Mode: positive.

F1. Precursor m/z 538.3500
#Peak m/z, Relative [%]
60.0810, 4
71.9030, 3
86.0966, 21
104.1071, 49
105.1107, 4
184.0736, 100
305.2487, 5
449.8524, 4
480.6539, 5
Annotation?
Lipid LPC 18:1;O (C26H52NO8P, [M+H]+); chains and positions are not fixed. Retention 5.5 min.
Peaks:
86.0966 = C5H12N+
104.1071 = C5H14NO+
184.0736 = C5H15NO4P+

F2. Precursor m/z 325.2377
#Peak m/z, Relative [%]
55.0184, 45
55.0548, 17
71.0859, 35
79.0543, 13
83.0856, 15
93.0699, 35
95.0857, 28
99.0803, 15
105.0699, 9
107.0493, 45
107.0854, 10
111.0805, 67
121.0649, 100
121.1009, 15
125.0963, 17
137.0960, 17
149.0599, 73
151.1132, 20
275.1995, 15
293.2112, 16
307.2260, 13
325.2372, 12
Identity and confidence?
Ion formula probably C19H33O4+. Retention 5.5 min.
Peaks:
55.0184 = C3H3O+
55.0548 = C4H7+
71.0859 = C5H11+
79.0543 = C6H7+
83.0856 = C6H11+
93.0699 = C7H9+
95.0857 = C7H11+
99.0803 = C6H11O+
105.0699 = C8H9+
107.0493 = C7H7O+
107.0854 = C8H11+
111.0805 = C7H11O+
121.0649 = C8H9O+
121.1009 = C9H13+
125.0963 = C8H13O+
137.0960 = C9H13O+ (loss of C10H20O3)
149.0599 = C9H9O2+ (loss of C10H24O2)
275.1995 = C18H27O2+ (loss of CH6O2)
293.2112 = C18H29O3+ (loss of CH4O)
307.2260 = C19H31O3+ (loss of H2O)
325.2372 = precursor

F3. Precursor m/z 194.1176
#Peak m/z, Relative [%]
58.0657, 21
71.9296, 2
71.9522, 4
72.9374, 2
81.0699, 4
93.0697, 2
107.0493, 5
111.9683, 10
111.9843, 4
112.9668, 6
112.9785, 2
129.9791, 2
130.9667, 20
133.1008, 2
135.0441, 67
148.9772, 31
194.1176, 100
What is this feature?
Composition C11H16NO2+; not identified further. Retention 5.1 min.
Peaks:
58.0657 = C3H8N+ (loss of C8H8O2)
81.0699 = C6H9+ (loss of C5H7NO2)
107.0493 = C7H7O+ (loss of C4H9NO)
135.0441 = C8H7O2+ (loss of C3H9N)
194.1176 = precursor
Chance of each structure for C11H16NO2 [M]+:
(4-carboxyphenyl)methyl-trimethylazanium, C[N+](C)(C)Cc1ccc(C(=O)O)cc1, p=0.38
something else, p=0.62

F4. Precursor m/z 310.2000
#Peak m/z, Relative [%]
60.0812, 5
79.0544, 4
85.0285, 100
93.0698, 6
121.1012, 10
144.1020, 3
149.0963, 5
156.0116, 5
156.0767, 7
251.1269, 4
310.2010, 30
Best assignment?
CAR 10:3, C17H27NO4, [M+H]+; acylcarnitine by its class-specific fragments. Retention 3.8 min.
Peaks:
60.0812 = C3H10N+
79.0544 = C6H7+
85.0285 = C4H5O2+
93.0698 = C7H9+
121.1012 = C9H13+ (loss of C8H15NO4)
149.0963 = C10H13O+ (loss of C7H15NO3)
310.2010 = precursor

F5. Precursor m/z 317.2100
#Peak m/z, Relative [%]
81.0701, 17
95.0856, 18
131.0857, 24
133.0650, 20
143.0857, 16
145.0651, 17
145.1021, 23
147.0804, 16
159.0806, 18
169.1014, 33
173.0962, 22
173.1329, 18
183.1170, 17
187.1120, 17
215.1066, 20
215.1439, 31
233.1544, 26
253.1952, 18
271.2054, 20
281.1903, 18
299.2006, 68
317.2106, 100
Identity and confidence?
Composition C20H29O3+; not identified further. Retention 4.6 min.
Peaks:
81.0701 = C6H9+
95.0856 = C7H11+
131.0857 = C10H11+ (loss of C10H18O3)
133.0650 = C9H9O+ (loss of C11H20O2)
143.0857 = C11H11+ (loss of C9H18O3)
145.0651 = C10H9O+ (loss of C10H20O2)
145.1021 = C11H13+ (loss of C9H16O3)
147.0804 = C10H11O+ (loss of C10H18O2)
159.0806 = C11H11O+ (loss of C9H18O2)
169.1014 = C13H13+ (loss of C7H16O3)
173.0962 = C12H13O+ (loss of C8H16O2)
173.1329 = C13H17+ (loss of C7H12O3)
183.1170 = C14H15+ (loss of C6H14O3)
187.1120 = C13H15O+ (loss of C7H14O2)
215.1066 = C14H15O2+ (loss of C6H14O)
215.1439 = C15H19O+ (loss of C5H10O2)
233.1544 = C15H21O2+ (loss of C5H8O)
253.1952 = C19H25+ (loss of CH2O2 + H2O)
271.2054 = C19H27O+ (loss of CH2O2)
281.1903 = C20H25O+ (loss of 2 H2O)
299.2006 = C20H27O2+ (loss of H2O)
317.2106 = precursor

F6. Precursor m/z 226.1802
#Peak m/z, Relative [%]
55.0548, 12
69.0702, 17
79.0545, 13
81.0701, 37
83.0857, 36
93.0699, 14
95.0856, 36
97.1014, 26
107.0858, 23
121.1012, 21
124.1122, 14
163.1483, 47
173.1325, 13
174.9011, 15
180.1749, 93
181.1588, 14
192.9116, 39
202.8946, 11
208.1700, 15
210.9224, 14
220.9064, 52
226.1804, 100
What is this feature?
Composition C13H24NO2+; not identified further. Retention 4.3 min.
Peaks:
55.0548 = C4H7+ (loss of C9H17NO2)
69.0702 = C5H9+ (loss of C8H15NO2)
79.0545 = C6H7+ (loss of C7H17NO2)
81.0701 = C6H9+ (loss of C7H15NO2)
83.0857 = C6H11+ (loss of C7H13NO2)
93.0699 = C7H9+ (loss of C6H15NO2)
95.0856 = C7H11+ (loss of C6H13NO2)
97.1014 = C7H13+ (loss of C6H11NO2)
107.0858 = C8H11+ (loss of C5H13NO2)
121.1012 = C9H13+ (loss of C4H11NO2)
124.1122 = C8H14N+ (loss of C5H10O2)
163.1483 = C12H19+ (loss of CH5NO2)
173.1325 = C13H17+ (loss of 2 H2O + NH3)
180.1749 = C12H22N+ (loss of CH2O2)
181.1588 = C12H21O+ (loss of CH3NO)
208.1700 = C13H22NO+ (loss of H2O)
226.1804 = precursor

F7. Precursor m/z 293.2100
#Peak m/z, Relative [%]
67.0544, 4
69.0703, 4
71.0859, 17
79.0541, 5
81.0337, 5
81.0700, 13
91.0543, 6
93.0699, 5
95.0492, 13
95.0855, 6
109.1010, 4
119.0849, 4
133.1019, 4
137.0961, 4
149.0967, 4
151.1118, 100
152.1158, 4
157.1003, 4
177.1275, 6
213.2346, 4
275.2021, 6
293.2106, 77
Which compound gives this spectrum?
Composition C18H29O3+; not identified further. Retention 5.8 min.
Peaks:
71.0859 = C5H11+
79.0541 = C6H7+
81.0337 = C5H5O+
81.0700 = C6H9+
91.0543 = C7H7+
93.0699 = C7H9+
95.0492 = C6H7O+ (loss of C12H22O2)
95.0855 = C7H11+ (loss of C11H18O3)
119.0849 = C9H11+ (loss of C9H18O3)
133.1019 = C10H13+ (loss of C8H16O3)
151.1118 = C10H15O+ (loss of C8H14O2)
157.1003 = C12H13+ (loss of C6H16O3)
177.1275 = C12H17O+ (loss of C6H12O2)
275.2021 = C18H27O2+ (loss of H2O)
293.2106 = precursor

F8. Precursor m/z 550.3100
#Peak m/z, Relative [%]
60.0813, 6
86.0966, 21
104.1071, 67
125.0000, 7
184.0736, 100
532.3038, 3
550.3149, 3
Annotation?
Composition C26H49NO9P+; not identified further. Class: Glycerophospholipids. Retention 4.8 min.
Peaks:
60.0813 = C3H10N+
86.0966 = C5H12N+
104.1071 = C5H14NO+
125.0000 = C2H6O4P+
184.0736 = C5H15NO4P+
550.3149 = precursor

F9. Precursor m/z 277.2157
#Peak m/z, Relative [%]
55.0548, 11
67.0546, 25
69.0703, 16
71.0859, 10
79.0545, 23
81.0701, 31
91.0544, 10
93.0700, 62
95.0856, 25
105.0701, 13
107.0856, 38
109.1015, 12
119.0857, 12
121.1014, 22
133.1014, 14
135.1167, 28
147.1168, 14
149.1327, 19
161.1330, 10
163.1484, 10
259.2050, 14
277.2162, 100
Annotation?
Composition C18H29O2+; not identified further. Retention 5.6 min.
Peaks:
55.0548 = C4H7+
67.0546 = C5H7+
69.0703 = C5H9+
71.0859 = C5H11+
79.0545 = C6H7+ (loss of C12H22O2)
81.0701 = C6H9+ (loss of C12H20O2)
91.0544 = C7H7+ (loss of C11H22O2)
93.0700 = C7H9+ (loss of C11H20O2)
95.0856 = C7H11+ (loss of C11H18O2)
105.0701 = C8H9+ (loss of C10H20O2)
107.0856 = C8H11+ (loss of C10H18O2)
109.1015 = C8H13+ (loss of C10H16O2)
119.0857 = C9H11+ (loss of C9H18O2)
121.1014 = C9H13+ (loss of C9H16O2)
133.1014 = C10H13+ (loss of C8H16O2)
135.1167 = C10H15+ (loss of C8H14O2)
147.1168 = C11H15+ (loss of C7H14O2)
149.1327 = C11H17+ (loss of C7H12O2)
161.1330 = C12H17+ (loss of C6H12O2)
163.1484 = C12H19+ (loss of C6H10O2)
259.2050 = C18H27O+ (loss of H2O)
277.2162 = precursor

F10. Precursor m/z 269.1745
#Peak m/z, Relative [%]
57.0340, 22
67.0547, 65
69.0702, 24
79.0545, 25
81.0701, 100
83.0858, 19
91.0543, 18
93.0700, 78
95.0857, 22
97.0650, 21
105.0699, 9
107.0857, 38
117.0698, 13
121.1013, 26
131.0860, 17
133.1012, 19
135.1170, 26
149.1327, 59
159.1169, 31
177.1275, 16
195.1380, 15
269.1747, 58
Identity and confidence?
Composition C15H25O4+; not identified further. Retention 5.2 min.
Peaks:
57.0340 = C3H5O+
67.0547 = C5H7+
69.0702 = C5H9+
79.0545 = C6H7+ (loss of C9H18O4)
81.0701 = C6H9+ (loss of C9H16O4)
83.0858 = C6H11+ (loss of C9H14O4)
91.0543 = C7H7+ (loss of C8H18O4)
93.0700 = C7H9+ (loss of C8H16O4)
95.0857 = C7H11+ (loss of C8H14O4)
97.0650 = C6H9O+ (loss of C9H16O3)
105.0699 = C8H9+ (loss of C7H16O4)
107.0857 = C8H11+ (loss of C7H14O4)
117.0698 = C9H9+ (loss of C6H16O4)
121.1013 = C9H13+ (loss of C6H12O4)
131.0860 = C10H11+ (loss of C5H14O4)
133.1012 = C10H13+ (loss of C5H12O4)
135.1170 = C10H15+ (loss of C5H10O4)
149.1327 = C11H17+ (loss of C4H8O4)
159.1169 = C12H15+ (loss of C3H10O4)
177.1275 = C12H17O+ (loss of C3H8O3)
195.1380 = C12H19O2+ (loss of C3H6O2)
269.1747 = precursor

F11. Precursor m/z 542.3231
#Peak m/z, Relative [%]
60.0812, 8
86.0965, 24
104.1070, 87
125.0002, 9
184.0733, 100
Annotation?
LPC 20:5, C28H48NO7P, [M+H]+; lysophosphatidylcholine by its class-specific fragments. The chain is known only by its carbons and double bonds. Retention 5.7 min.
Peaks:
60.0812 = C3H10N+
86.0965 = C5H12N+
104.1070 = C5H14NO+
125.0002 = C2H6O4P+
184.0733 = C5H15NO4P+

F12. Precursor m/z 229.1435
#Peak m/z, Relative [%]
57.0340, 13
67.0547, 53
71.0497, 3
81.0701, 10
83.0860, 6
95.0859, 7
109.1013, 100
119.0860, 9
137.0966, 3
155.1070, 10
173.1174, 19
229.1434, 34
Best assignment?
Likely formula C12H20O4 ([M+H]+, ion C12H21O4+). Retention 5.2 min.
Peaks:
57.0340 = C3H5O+ (loss of C9H16O3)
67.0547 = C5H7+ (loss of C7H14O4)
81.0701 = C6H9+ (loss of C6H12O4)
83.0860 = C6H11+ (loss of C6H10O4)
95.0859 = C7H11+ (loss of C5H10O4)
109.1013 = C8H13+ (loss of C4H8O4)
119.0860 = C9H11+ (loss of C3H10O4)
155.1070 = C9H15O2+ (loss of C3H6O2)
173.1174 = C9H17O3+ (loss of C3H4O)
229.1434 = precursor

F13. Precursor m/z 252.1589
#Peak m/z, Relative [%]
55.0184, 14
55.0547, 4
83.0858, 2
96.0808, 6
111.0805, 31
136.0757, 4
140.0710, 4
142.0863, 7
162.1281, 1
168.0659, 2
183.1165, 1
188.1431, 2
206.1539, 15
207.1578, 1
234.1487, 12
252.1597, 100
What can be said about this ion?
Likely formula C14H21NO3 ([M+H]+, ion C14H22NO3+). Retention 4.2 min.
Peaks:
55.0184 = C3H3O+ (loss of C11H19NO2)
55.0547 = C4H7+ (loss of C10H15NO3)
83.0858 = C6H11+ (loss of C8H11NO3)
96.0808 = C6H10N+ (loss of C8H12O3)
111.0805 = C7H11O+ (loss of C7H11NO2)
136.0757 = C8H10NO+ (loss of C6H12O2)
140.0710 = C7H10NO2+ (loss of C7H12O)
142.0863 = C7H12NO2+ (loss of C7H10O)
168.0659 = C8H10NO3+ (loss of C6H12)
188.1431 = C13H18N+ (loss of CH2O2 + H2O)
206.1539 = C13H20NO+ (loss of CH2O2)
234.1487 = C14H20NO2+ (loss of H2O)
252.1597 = precursor

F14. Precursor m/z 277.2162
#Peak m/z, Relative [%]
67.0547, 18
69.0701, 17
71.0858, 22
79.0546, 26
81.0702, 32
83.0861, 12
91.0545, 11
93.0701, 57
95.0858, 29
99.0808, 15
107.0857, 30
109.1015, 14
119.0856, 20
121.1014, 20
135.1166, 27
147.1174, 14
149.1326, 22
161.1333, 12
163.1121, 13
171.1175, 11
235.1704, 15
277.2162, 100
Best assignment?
Composition C18H29O2+; not identified further. Retention 5.1 min.
Peaks:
67.0547 = C5H7+
69.0701 = C5H9+
71.0858 = C5H11+
79.0546 = C6H7+ (loss of C12H22O2)
81.0702 = C6H9+ (loss of C12H20O2)
83.0861 = C6H11+ (loss of C12H18O2)
91.0545 = C7H7+ (loss of C11H22O2)
93.0701 = C7H9+ (loss of C11H20O2)
95.0858 = C7H11+ (loss of C11H18O2)
99.0808 = C6H11O+ (loss of C12H18O)
107.0857 = C8H11+ (loss of C10H18O2)
109.1015 = C8H13+ (loss of C10H16O2)
119.0856 = C9H11+ (loss of C9H18O2)
121.1014 = C9H13+ (loss of C9H16O2)
135.1166 = C10H15+ (loss of C8H14O2)
147.1174 = C11H15+ (loss of C7H14O2)
149.1326 = C11H17+ (loss of C7H12O2)
161.1333 = C12H17+ (loss of C6H12O2)
163.1121 = C11H15O+ (loss of C7H14O)
235.1704 = C15H23O2+ (loss of C3H6)
277.2162 = precursor

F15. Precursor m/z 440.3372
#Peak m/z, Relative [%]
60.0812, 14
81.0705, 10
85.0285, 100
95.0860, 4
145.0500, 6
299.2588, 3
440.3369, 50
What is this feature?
[M+H]+ of CAR 18:2;O, C25H45NO5 (rule-based lipid annotation). Retention 5.8 min.
Peaks:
60.0812 = C3H10N+
81.0705 = C6H9+
85.0285 = C4H5O2+
145.0500 = C6H9O4+
440.3369 = precursor

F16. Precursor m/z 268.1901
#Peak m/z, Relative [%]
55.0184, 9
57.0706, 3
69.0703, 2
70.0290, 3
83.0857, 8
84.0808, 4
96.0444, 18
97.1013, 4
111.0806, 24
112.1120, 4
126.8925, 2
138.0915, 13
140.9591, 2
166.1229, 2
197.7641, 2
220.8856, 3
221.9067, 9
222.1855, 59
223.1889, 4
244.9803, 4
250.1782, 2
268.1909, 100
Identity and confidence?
Likely formula C15H25NO3 ([M+H]+, ion C15H26NO3+). Retention 5.5 min.
Peaks:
55.0184 = C3H3O+
57.0706 = C4H9+
70.0290 = C3H4NO+ (loss of C12H22O2)
83.0857 = C6H11+ (loss of C9H15NO3)
84.0808 = C5H10N+ (loss of C10H16O3)
96.0444 = C5H6NO+ (loss of C10H20O2)
97.1013 = C7H13+ (loss of C8H13NO3)
111.0806 = C7H11O+ (loss of C8H15NO2)
112.1120 = C7H14N+ (loss of C8H12O3)
138.0915 = C8H12NO+ (loss of C7H14O2)
166.1229 = C10H16NO+ (loss of C5H10O2)
222.1855 = C14H24NO+ (loss of CH2O2)
268.1909 = precursor

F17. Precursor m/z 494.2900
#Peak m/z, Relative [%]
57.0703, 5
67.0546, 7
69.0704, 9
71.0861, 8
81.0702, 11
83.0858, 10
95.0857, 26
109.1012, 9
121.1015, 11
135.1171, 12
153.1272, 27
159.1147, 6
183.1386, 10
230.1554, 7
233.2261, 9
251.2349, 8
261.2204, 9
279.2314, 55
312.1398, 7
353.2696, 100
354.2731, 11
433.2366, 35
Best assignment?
Composition C23H45NO8P+; not identified further. Class: Glycerophospholipids. Retention 5.4 min.
Peaks:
57.0703 = C4H9+
67.0546 = C5H7+
69.0704 = C5H9+
71.0861 = C5H11+
81.0702 = C6H9+
83.0858 = C6H11+
95.0857 = C7H11+
109.1012 = C8H13+
121.1015 = C9H13+
135.1171 = C10H15+
153.1272 = C10H17O+
183.1386 = C11H19O2+
233.2261 = C17H29+
261.2204 = C18H29O+
279.2314 = C18H31O2+
353.2696 = C21H37O4+ (loss of C2H8NO4P)
433.2366 = C21H38O7P+ (loss of C2H7NO)

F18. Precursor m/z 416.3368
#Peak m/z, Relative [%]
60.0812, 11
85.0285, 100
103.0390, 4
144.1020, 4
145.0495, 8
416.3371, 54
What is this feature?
[M+H]+ of CAR 16:0;O, C23H45NO5 (rule-based lipid annotation). Retention 5.9 min.
Peaks:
60.0812 = C3H10N+
85.0285 = C4H5O2+
145.0495 = C6H9O4+
416.3371 = precursor

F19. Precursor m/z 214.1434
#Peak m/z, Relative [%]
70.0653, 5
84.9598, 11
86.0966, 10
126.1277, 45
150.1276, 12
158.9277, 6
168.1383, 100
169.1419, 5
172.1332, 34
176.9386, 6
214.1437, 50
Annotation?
Likely formula C11H19NO3 ([M+H]+, ion C11H20NO3+). Class: Carboxylic acids and derivatives. Retention 3.9 min.
Peaks:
70.0653 = C4H8N+ (loss of C7H12O3)
86.0966 = C5H12N+ (loss of C6H8O3)
126.1277 = C8H16N+ (loss of C3H4O3)
150.1276 = C10H16N+ (loss of CH2O2 + H2O)
168.1383 = C10H18NO+ (loss of CH2O2)
172.1332 = C9H18NO2+ (loss of C2H2O)
214.1437 = precursor
Chance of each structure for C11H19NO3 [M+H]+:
4-methyl-2-[[(Z)-4-oxopent-2-en-2-yl]amino]pentanoic acid, CC(=O)C=C(C)NC(CC(C)C)C(=O)O, p=0.30
CCC(C)C(NC(C)=CC(C)=O)C(=O)O (in silico), p=0.03
something else, p=0.67

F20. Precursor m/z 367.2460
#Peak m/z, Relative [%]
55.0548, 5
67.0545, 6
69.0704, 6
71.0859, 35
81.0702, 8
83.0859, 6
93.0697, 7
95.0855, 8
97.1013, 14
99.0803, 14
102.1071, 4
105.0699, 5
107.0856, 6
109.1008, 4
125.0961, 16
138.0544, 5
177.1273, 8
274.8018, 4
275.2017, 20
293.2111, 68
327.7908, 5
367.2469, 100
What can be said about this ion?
Composition C21H35O5+; not identified further. Retention 5.4 min.
Peaks:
55.0548 = C4H7+
67.0545 = C5H7+
69.0704 = C5H9+
71.0859 = C5H11+
81.0702 = C6H9+
83.0859 = C6H11+
93.0697 = C7H9+
95.0855 = C7H11+
97.1013 = C7H13+
99.0803 = C6H11O+
105.0699 = C8H9+
107.0856 = C8H11+
109.1008 = C8H13+
125.0961 = C8H13O+
177.1273 = C12H17O+ (loss of C9H18O4)
275.2017 = C18H27O2+ (loss of C3H8O3)
293.2111 = C18H29O3+ (loss of C3H6O2)
367.2469 = precursor

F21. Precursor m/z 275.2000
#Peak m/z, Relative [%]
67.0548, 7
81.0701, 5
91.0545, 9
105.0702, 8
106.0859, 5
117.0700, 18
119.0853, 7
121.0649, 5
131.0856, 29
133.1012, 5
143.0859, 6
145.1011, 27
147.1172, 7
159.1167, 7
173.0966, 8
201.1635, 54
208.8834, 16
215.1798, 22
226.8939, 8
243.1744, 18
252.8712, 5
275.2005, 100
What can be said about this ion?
Composition C18H27O2+; not identified further. Retention 5.9 min.
Peaks:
67.0548 = C5H7+
81.0701 = C6H9+ (loss of C12H18O2)
91.0545 = C7H7+ (loss of C11H20O2)
105.0702 = C8H9+ (loss of C10H18O2)
117.0700 = C9H9+ (loss of C9H18O2)
119.0853 = C9H11+ (loss of C9H16O2)
121.0649 = C8H9O+ (loss of C10H18O)
131.0856 = C10H11+ (loss of C8H16O2)
133.1012 = C10H13+ (loss of C8H14O2)
143.0859 = C11H11+ (loss of C7H16O2)
145.1011 = C11H13+ (loss of C7H14O2)
147.1172 = C11H15+ (loss of C7H12O2)
159.1167 = C12H15+ (loss of C6H12O2)
173.0966 = C12H13O+ (loss of C6H14O)
201.1635 = C15H21+ (loss of C3H6O2)
215.1798 = C16H23+ (loss of C2H4O2)
243.1744 = C17H23O+ (loss of CH4O)
275.2005 = precursor

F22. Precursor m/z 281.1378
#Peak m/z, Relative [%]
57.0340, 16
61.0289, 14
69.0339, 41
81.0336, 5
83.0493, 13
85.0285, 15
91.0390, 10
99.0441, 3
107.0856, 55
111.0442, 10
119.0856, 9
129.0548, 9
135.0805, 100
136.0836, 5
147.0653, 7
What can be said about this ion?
Composition C15H21O5+; not identified further. Retention 5.5 min.
Peaks:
57.0340 = C3H5O+
61.0289 = C2H5O2+
69.0339 = C4H5O+
81.0336 = C5H5O+
83.0493 = C5H7O+ (loss of C10H14O4)
85.0285 = C4H5O2+ (loss of C11H16O3)
91.0390 = C3H7O3+ (loss of C12H14O2)
107.0856 = C8H11+ (loss of C7H10O5)
111.0442 = C6H7O2+ (loss of C9H14O3)
119.0856 = C9H11+ (loss of C6H10O5)
129.0548 = C6H9O3+ (loss of C9H12O2)
135.0805 = C9H11O+ (loss of C6H10O4)
147.0653 = C6H11O4+ (loss of C9H10O)
Chance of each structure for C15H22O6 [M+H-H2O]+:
Cc1ccc(C2OC(CO)C(O)C(C(O)CO)O2)cc1C, p=0.27
Cc1ccc(C2OCC(O)C(C(O)C(O)CO)O2)cc1C, p=0.09
Cc1ccc(C2OCC(O)C(C(O)C(O)CO)O2)c(C)c1, p=0.07
something else, p=0.57

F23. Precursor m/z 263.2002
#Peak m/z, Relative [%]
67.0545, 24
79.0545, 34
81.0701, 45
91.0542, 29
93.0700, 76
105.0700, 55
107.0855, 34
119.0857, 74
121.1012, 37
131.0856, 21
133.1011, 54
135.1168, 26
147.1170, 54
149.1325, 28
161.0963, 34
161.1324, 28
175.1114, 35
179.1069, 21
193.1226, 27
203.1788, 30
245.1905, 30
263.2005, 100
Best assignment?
Composition C17H27O2+; not identified further. Retention 5.7 min.
Peaks:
67.0545 = C5H7+ (loss of C12H20O2)
79.0545 = C6H7+ (loss of C11H20O2)
81.0701 = C6H9+ (loss of C11H18O2)
91.0542 = C7H7+ (loss of C10H20O2)
93.0700 = C7H9+ (loss of C10H18O2)
105.0700 = C8H9+ (loss of C9H18O2)
107.0855 = C8H11+ (loss of C9H16O2)
119.0857 = C9H11+ (loss of C8H16O2)
121.1012 = C9H13+ (loss of C8H14O2)
131.0856 = C10H11+ (loss of C7H16O2)
133.1011 = C10H13+ (loss of C7H14O2)
135.1168 = C10H15+ (loss of C7H12O2)
147.1170 = C11H15+ (loss of C6H12O2)
149.1325 = C11H17+ (loss of C6H10O2)
161.0963 = C11H13O+ (loss of C6H14O)
161.1324 = C12H17+ (loss of C5H10O2)
175.1114 = C12H15O+ (loss of C5H12O)
179.1069 = C11H15O2+ (loss of C6H12)
193.1226 = C12H17O2+ (loss of C5H10)
203.1788 = C15H23+ (loss of C2H4O2)
245.1905 = C17H25O+ (loss of H2O)
263.2005 = precursor

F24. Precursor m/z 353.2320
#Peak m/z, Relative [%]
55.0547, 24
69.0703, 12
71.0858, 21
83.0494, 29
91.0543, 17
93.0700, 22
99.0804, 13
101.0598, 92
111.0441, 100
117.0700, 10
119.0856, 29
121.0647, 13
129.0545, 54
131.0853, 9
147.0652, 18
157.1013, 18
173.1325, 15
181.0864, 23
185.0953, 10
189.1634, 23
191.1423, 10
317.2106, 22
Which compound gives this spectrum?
Composition C20H33O5+; not identified further. Retention 3.9 min.
Peaks:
55.0547 = C4H7+
69.0703 = C5H9+
71.0858 = C5H11+
83.0494 = C5H7O+
91.0543 = C7H7+
93.0700 = C7H9+
99.0804 = C6H11O+
101.0598 = C5H9O2+
111.0441 = C6H7O2+
117.0700 = C9H9+
119.0856 = C9H11+
121.0647 = C8H9O+
129.0545 = C6H9O3+
131.0853 = C10H11+
147.0652 = C6H11O4+
157.1013 = C12H13+ (loss of C8H20O5)
173.1325 = C13H17+ (loss of C7H16O5)
181.0864 = C10H13O3+ (loss of C10H20O2)
185.0953 = C13H13O+ (loss of C7H20O4)
189.1634 = C14H21+ (loss of C6H12O5)
191.1423 = C13H19O+ (loss of C7H14O4)
317.2106 = C20H29O3+ (loss of 2 H2O)

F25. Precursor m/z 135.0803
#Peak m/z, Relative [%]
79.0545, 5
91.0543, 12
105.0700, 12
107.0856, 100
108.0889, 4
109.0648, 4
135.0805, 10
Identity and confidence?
Composition C9H11O+; not identified further. Class: Benzene and substituted derivatives. Retention 5.5 min.
Peaks:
79.0545 = C6H7+ (loss of C3H4O)
91.0543 = C7H7+ (loss of C2H4O)
105.0700 = C8H9+ (loss of CH2O)
107.0856 = C8H11+ (loss of CO)
109.0648 = C7H9O+ (loss of C2H2)
135.0805 = precursor

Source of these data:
Organism or sample type: Mus musculus
Acquired on: Q Exactive
Preparation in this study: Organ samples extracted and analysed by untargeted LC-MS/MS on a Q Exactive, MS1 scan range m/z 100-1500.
Material: thymus
Sex: female
Title: ABX 3D Mouse Plates 22-28
